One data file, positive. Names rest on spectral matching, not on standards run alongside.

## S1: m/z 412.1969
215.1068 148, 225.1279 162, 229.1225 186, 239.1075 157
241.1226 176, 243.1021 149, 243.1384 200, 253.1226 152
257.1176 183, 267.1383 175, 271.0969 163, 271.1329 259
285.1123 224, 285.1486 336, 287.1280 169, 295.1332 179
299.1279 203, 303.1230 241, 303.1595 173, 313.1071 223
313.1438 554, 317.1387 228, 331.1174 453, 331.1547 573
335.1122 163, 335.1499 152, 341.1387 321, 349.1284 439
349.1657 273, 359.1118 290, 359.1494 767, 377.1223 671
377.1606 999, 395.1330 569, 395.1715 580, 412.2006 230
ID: Peaks explained: 395.1715 C20H27O8+, 377.1606 C20H25O7+, 359.1494 C20H23O6+. Ion C20H30NO8+, likely [M+NH4]+ of C20H26O8; structure open. Eluted at 4.7 min.

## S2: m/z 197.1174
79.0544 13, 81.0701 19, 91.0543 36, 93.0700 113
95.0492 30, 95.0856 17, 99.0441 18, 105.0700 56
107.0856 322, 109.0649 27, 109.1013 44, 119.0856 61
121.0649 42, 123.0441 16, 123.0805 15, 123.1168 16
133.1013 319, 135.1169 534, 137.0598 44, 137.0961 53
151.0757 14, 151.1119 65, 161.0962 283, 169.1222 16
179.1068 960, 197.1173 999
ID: Assigned ions: 179.1068 C11H15O2+, 135.1169 C10H15+, 107.0856 C8H11+. Loliolide, C11H16O3, [M+H]+, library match (level 2). SMILES CC1(C)CC(O)CC2(C)OC(=O)C=C12. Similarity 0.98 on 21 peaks. Eluted at 4.8 min.

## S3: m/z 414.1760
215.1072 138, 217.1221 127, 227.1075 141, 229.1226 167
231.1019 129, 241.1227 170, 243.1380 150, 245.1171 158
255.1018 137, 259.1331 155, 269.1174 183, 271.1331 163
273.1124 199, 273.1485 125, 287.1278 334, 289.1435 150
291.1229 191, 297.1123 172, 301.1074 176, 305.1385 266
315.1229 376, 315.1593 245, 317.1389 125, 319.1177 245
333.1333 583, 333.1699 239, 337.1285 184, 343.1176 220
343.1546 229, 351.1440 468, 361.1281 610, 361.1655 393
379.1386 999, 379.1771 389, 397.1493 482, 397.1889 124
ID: Assigned ions: 397.1493 C19H25O9+, 379.1386 C19H23O8+, 361.1281 C19H21O7+, 351.1440 C18H23O7+, 333.1333 C18H21O6+, 315.1229 C18H19O5+. Ion C19H28NO9+, likely [M+NH4]+ of C19H24O9; structure open. Eluted at 4.7 min.

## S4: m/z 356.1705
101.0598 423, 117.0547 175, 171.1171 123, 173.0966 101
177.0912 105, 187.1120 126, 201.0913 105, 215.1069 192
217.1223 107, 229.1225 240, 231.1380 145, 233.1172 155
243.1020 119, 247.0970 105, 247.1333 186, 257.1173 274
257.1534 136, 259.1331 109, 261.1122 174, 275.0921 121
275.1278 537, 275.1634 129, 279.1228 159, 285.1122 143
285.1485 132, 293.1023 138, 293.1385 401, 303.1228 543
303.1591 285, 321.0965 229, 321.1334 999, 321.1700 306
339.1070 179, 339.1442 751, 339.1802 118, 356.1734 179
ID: Main product ions: 339.1442 C17H23O7+, 321.1334 C17H21O6+, 303.1228 C17H19O5+. Ion C17H26NO7+, likely [M+NH4]+ of C17H22O7; structure open. Eluted at 4.7 min.

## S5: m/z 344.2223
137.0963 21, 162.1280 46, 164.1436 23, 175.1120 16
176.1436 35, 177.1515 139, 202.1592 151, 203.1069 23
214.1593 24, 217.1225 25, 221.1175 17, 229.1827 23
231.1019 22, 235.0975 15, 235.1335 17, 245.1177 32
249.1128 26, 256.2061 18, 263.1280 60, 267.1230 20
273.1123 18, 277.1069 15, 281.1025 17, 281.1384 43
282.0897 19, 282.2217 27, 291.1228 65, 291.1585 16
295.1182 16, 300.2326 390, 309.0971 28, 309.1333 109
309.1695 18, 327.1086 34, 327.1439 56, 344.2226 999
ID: Fragments: 300.2326 C20H30NO+, 202.1592 C14H20N+, 162.1280 C11H16N+. Composition C21H30NO3+; not identified further. Eluted at 4.8 min.

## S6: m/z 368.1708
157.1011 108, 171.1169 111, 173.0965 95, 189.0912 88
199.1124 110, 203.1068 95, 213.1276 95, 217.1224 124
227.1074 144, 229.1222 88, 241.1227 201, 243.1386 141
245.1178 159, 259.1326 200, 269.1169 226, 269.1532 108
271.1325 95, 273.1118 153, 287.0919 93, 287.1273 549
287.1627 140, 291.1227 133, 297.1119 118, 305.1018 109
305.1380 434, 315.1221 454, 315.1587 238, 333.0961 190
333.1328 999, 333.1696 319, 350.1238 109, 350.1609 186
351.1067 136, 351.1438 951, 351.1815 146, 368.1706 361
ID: Fragments: 351.1438 C18H23O7+, 333.1328 C18H21O6+, 315.1221 C18H19O5+, 305.1380 C17H21O5+, 287.1273 C17H19O4+, 269.1169 C17H17O3+. Composition C18H26NO7+; not identified further. Eluted at 4.7 min.

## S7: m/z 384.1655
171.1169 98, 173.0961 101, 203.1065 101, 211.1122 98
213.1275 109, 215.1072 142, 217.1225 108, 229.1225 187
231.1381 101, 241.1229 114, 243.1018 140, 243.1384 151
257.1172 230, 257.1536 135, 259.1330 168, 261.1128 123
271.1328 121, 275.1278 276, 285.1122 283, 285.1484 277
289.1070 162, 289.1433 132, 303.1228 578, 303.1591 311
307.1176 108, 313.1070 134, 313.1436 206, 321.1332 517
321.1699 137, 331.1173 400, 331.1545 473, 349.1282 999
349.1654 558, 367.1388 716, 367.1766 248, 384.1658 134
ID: Fragment formulas: 367.1388 C18H23O8+, 349.1282 C18H21O7+, 321.1332 C17H21O6+, 303.1228 C17H19O5+. Ion C18H26NO8+, likely [M+NH4]+ of C18H22O8; structure open. Eluted at 4.8 min.

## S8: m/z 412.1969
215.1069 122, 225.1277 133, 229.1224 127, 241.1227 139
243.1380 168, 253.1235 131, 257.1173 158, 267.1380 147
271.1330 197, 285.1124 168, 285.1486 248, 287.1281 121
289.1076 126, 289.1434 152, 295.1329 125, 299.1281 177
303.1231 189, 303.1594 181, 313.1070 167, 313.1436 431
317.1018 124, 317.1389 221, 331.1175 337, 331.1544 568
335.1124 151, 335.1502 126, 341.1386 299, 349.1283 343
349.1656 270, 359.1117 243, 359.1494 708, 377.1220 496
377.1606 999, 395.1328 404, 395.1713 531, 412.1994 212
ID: Peaks explained: 395.1713 C20H27O8+, 377.1606 C20H25O7+, 359.1494 C20H23O6+, 331.1544 C19H23O5+. Ion C20H30NO8+, likely [M+NH4]+ of C20H26O8; structure open. Eluted at 4.8 min.

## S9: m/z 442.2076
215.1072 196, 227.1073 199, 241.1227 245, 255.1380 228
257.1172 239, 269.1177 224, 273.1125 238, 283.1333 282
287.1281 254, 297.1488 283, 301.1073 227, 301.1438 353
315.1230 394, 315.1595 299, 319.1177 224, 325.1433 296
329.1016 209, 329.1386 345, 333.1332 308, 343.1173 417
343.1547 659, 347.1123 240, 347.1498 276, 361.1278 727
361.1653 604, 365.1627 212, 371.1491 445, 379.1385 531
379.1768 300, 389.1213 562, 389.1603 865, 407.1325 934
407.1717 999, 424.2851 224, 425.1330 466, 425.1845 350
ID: Main product ions: 407.1717 C21H27O8+, 389.1603 C21H25O7+, 379.1385 C19H23O8+, 361.1653 C20H25O6+, 361.1278 C19H21O7+, 343.1547 C20H23O5+. Ion C21H32NO9+, likely [M+NH4]+ of C21H28O9; structure open. Eluted at 4.8 min.

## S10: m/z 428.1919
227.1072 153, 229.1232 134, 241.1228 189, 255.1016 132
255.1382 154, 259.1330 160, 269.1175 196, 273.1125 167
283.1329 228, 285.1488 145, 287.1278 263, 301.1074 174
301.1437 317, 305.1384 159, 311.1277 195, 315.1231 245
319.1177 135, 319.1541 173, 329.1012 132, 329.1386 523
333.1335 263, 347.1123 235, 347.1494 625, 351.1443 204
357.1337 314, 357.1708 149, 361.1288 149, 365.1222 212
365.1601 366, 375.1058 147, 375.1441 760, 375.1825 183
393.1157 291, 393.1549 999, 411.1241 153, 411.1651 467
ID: Fragment formulas: 411.1651 C20H27O9+, 393.1549 C20H25O8+, 375.1441 C20H23O7+, 365.1601 C19H25O7+, 347.1494 C19H23O6+, 329.1386 C19H21O5+. Ion C20H30NO9+, likely [M+NH4]+ of C20H26O9; structure open. Eluted at 4.8 min.

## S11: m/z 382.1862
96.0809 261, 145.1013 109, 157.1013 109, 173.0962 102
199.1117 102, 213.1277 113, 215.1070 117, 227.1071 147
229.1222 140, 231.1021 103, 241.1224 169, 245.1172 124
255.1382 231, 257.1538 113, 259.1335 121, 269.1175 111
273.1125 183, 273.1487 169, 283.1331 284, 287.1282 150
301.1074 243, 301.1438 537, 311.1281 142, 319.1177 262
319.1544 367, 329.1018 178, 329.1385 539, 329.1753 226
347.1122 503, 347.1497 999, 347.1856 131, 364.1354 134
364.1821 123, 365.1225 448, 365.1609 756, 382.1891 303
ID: Peaks explained: 365.1609 C19H25O7+, 347.1497 C19H23O6+, 329.1385 C19H21O5+. Composition C19H28NO7+; not identified further. Eluted at 4.7 min.

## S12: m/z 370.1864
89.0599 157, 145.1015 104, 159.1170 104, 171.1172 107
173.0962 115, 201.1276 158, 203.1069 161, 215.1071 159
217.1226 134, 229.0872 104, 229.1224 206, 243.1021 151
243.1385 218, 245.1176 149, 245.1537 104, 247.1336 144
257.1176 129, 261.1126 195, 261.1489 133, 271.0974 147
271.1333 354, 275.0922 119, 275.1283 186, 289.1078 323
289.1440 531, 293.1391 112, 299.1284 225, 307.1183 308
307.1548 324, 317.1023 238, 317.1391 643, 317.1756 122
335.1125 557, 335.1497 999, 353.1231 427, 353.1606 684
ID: Assigned ions: 353.1606 C18H25O7+, 335.1497 C18H23O6+, 317.1391 C18H21O5+, 289.1440 C17H21O4+. Ion C18H28NO7+, likely [M+NH4]+ of C18H24O7; structure open. Eluted at 4.8 min.

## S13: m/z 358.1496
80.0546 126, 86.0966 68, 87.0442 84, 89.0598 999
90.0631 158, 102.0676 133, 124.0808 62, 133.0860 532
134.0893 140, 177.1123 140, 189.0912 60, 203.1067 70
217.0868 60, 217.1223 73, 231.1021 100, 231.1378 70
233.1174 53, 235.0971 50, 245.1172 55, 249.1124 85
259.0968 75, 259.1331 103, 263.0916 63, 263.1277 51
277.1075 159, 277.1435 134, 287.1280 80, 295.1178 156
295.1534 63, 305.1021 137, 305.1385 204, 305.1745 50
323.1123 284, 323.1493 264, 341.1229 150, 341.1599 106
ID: Main product ions: 133.0860 C6H13O3+, 89.0598 C4H9O2+. Ion C16H24NO8+, likely [M+NH4]+ of C16H20O8; structure open. Eluted at 4.7 min.

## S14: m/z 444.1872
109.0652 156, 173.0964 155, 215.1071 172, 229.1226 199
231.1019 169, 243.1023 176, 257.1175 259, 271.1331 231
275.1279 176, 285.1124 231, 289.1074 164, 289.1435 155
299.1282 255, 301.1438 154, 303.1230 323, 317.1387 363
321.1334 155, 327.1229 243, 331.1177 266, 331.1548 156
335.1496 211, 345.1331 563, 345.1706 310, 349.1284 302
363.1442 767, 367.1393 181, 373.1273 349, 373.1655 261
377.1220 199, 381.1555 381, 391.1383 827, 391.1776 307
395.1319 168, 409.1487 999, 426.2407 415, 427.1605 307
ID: Fragments: 409.1487 C20H25O9+, 391.1383 C20H23O8+, 381.1555 C19H25O8+, 363.1442 C19H23O7+, 345.1331 C19H21O6+, 317.1387 C18H21O5+. Ion C20H30NO10+, likely [M+NH4]+ of C20H26O10; structure open. Eluted at 4.8 min.

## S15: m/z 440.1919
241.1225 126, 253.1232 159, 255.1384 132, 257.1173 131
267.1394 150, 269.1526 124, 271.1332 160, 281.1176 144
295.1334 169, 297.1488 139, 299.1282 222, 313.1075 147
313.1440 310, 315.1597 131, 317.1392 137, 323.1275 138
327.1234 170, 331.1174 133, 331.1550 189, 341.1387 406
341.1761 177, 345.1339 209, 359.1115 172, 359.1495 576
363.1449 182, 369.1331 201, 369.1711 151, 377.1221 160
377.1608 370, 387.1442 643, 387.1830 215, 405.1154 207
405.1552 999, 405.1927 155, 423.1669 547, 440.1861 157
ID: Assigned ions: 405.1552 C21H25O8+, 387.1442 C21H23O7+, 359.1495 C20H23O6+, 341.1387 C20H21O5+. Ion C21H30NO9+, likely [M+NH4]+ of C21H26O9; structure open. Eluted at 4.8 min.

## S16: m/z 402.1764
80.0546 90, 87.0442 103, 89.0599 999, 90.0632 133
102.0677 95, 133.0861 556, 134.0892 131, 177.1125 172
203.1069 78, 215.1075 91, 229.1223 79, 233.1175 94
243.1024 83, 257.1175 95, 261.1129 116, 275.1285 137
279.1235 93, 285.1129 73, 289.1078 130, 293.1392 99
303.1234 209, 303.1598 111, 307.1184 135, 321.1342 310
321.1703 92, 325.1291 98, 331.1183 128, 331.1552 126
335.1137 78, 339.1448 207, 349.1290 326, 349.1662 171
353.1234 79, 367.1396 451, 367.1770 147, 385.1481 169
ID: Assigned ions: 133.0861 C6H13O3+, 89.0599 C4H9O2+. Ion C18H28NO9+, likely [M+NH4]+ of C18H24O9; structure open. Eluted at 4.9 min.

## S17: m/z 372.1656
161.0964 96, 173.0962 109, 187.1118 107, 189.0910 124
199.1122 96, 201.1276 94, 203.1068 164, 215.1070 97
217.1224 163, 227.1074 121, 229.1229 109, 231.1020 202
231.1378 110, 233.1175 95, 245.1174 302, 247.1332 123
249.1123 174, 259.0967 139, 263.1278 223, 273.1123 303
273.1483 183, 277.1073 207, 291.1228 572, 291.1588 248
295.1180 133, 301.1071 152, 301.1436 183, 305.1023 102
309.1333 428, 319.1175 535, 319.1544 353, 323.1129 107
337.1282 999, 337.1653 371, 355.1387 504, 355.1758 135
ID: Peaks explained: 337.1282 C17H21O7+, 319.1175 C17H19O6+, 291.1228 C16H19O5+. Ion C17H26NO8+, likely [M+NH4]+ of C17H22O8; structure open. Eluted at 4.7 min.

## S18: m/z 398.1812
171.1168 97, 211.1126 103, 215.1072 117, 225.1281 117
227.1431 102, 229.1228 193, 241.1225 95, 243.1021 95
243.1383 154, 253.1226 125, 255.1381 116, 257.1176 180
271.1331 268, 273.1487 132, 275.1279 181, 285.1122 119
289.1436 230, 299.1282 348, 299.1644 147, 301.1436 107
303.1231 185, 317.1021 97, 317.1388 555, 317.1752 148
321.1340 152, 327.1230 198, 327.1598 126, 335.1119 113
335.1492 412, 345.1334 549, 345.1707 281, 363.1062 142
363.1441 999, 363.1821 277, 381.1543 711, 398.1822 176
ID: Fragment formulas: 381.1543 C19H25O8+, 363.1441 C19H23O7+, 345.1334 C19H21O6+, 335.1492 C18H23O6+, 317.1388 C18H21O5+, 299.1282 C18H19O4+. Ion C19H28NO8+, likely [M+NH4]+ of C19H24O8; structure open. Eluted at 4.8 min.

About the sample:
Source given for the study: Ocean Environmental Samples
Mass spectrometer: Q Exactive
Study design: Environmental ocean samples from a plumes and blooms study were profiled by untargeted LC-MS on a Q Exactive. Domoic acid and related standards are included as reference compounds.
This injection: method: Q Exactive LC-MS
Dataset: 220420 PlumesBlooms EnvMetabOrbi
Keywords: Ocean
